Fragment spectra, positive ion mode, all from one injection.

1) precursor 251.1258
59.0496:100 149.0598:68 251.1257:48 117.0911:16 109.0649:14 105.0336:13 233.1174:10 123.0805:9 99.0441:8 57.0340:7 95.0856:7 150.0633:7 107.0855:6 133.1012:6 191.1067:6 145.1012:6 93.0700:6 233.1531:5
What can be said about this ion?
Ion formula C12H20NaO4+; adduct and structure open. Another ion of the same compound would help confirm this. Estimated probability 0.92. Retention time: 127 s.
Fragment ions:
- m/z 57.0340 C3H5O+
- m/z 59.0496 C3H7O+
- m/z 93.0700 C7H9+
- m/z 95.0856 C7H11+
- m/z 99.0441 C5H7O2+
- m/z 105.0336 C7H5O+
- m/z 107.0855 C8H11+
- m/z 109.0649 C7H9O+
- m/z 117.0911 C6H13O2+
- m/z 123.0805 C8H11O+
- m/z 133.1012 C10H13+
- m/z 145.1012 C11H13+
- m/z 149.0598 C9H9O2+
- m/z 191.1067 C12H15O2+
- m/z 251.1257 C12H20NaO4+ precursor

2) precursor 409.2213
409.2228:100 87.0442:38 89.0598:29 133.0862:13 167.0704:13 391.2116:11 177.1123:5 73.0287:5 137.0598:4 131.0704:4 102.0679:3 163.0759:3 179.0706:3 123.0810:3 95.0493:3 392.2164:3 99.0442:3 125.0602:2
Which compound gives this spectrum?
Precursor ion composition C22H33O7+; no structure assigned. Retention time: 131 s.
Fragment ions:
- m/z 73.0287 C3H5O2+
- m/z 87.0442 C4H7O2+
- m/z 89.0598 C4H9O2+
- m/z 95.0493 C6H7O+
- m/z 99.0442 C5H7O2+
- m/z 123.0810 C8H11O+
- m/z 125.0602 C7H9O2+
- m/z 131.0704 C6H11O3+
- m/z 133.0862 C6H13O3+
- m/z 137.0598 C8H9O2+
- m/z 163.0759 C10H11O2+
- m/z 167.0704 C9H11O3+
- m/z 177.1123 C8H17O4+
- m/z 179.0706 C10H11O3+
- m/z 391.2116 C22H31O6+
- m/z 409.2228 C22H33O7+ precursor

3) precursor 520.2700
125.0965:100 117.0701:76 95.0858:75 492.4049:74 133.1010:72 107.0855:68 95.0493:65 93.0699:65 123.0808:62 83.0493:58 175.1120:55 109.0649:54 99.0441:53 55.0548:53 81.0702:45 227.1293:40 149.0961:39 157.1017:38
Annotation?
Ion formula C26H43NNaO6S+; adduct and structure open. Another ion of the same compound would help confirm this. Estimated probability 0.91. Retention time: 180 s.
Fragment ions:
- m/z 55.0548 C4H7+
- m/z 81.0702 C6H9+
- m/z 83.0493 C5H7O+
- m/z 93.0699 C7H9+
- m/z 95.0493 C6H7O+
- m/z 95.0858 C7H11+
- m/z 99.0441 C5H7O2+
- m/z 107.0855 C8H11+
- m/z 109.0649 C7H9O+
- m/z 117.0701 C9H9+
- m/z 123.0808 C8H11O+
- m/z 125.0965 C8H13O+
- m/z 133.1010 C10H13+
- m/z 149.0961 C10H13O+
- m/z 157.1017 C12H13+
- m/z 175.1120 C12H15O+
- m/z 227.1293 C13H18NNaO+•

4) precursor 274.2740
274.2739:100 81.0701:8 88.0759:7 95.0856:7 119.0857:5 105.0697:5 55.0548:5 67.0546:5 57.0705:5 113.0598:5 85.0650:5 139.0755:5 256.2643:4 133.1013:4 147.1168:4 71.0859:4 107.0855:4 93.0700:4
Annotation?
Ion formula C16H36NO2+; adduct and structure open. Estimated probability 1.00. Retention time: 198 s.
Fragment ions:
- m/z 55.0548 C4H7+
- m/z 57.0705 C4H9+
- m/z 67.0546 C5H7+
- m/z 71.0859 C5H11+
- m/z 81.0701 C6H9+
- m/z 85.0650 C5H9O+
- m/z 93.0700 C7H9+
- m/z 95.0856 C7H11+
- m/z 107.0855 C8H11+
- m/z 256.2643 C16H34NO+
- m/z 274.2739 C16H36NO2+ precursor

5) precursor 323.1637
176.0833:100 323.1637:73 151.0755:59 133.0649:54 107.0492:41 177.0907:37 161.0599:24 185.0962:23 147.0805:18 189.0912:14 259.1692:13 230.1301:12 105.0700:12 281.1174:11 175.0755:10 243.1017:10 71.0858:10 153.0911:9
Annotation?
Precursor ion composition C21H23O3+; no structure assigned. Retention time: 223 s.
Fragment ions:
- m/z 71.0858 C5H11+
- m/z 105.0700 C8H9+
- m/z 107.0492 C7H7O+
- m/z 133.0649 C9H9O+
- m/z 147.0805 C10H11O+
- m/z 151.0755 C9H11O2+
- m/z 153.0911 C9H13O2+
- m/z 161.0599 C10H9O2+
- m/z 175.0755 C11H11O2+
- m/z 176.0833 C11H12O2+•
- m/z 177.0907 C11H13O2+
- m/z 185.0962 C13H13O+
- m/z 189.0912 C12H13O2+
- m/z 230.1301 C15H18O2+•
- m/z 243.1017 C15H15O3+
- m/z 281.1174 C18H17O3+
- m/z 323.1637 C21H23O3+ precursor

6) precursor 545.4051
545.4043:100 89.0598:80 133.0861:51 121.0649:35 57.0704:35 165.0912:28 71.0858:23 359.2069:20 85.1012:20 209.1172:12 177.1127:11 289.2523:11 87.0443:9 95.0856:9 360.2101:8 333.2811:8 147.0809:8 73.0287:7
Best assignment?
Formula only (level 4): C30H56O8, [M+H]+. Retention time: 295 s.
Fragment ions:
- m/z 57.0704 C4H9+
- m/z 71.0858 C5H11+
- m/z 73.0287 C3H5O2+
- m/z 85.1012 C6H13+
- m/z 87.0443 C4H7O2+
- m/z 95.0856 C7H11+
- m/z 121.0649 C8H9O+
- m/z 147.0809 C10H11O+
- m/z 165.0912 C10H13O2+
- m/z 209.1172 C12H17O3+
- m/z 289.2523 C20H33O+
- m/z 359.2069 C18H31O7+
- m/z 545.4043 C30H57O8+ precursor

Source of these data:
Species: Homo sapiens
Mass spectrometer: Q Exactive
Method: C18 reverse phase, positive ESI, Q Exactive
Time: day 3
Material: oral cavity swab
Extract: ethanol-water (9:1)
Accession: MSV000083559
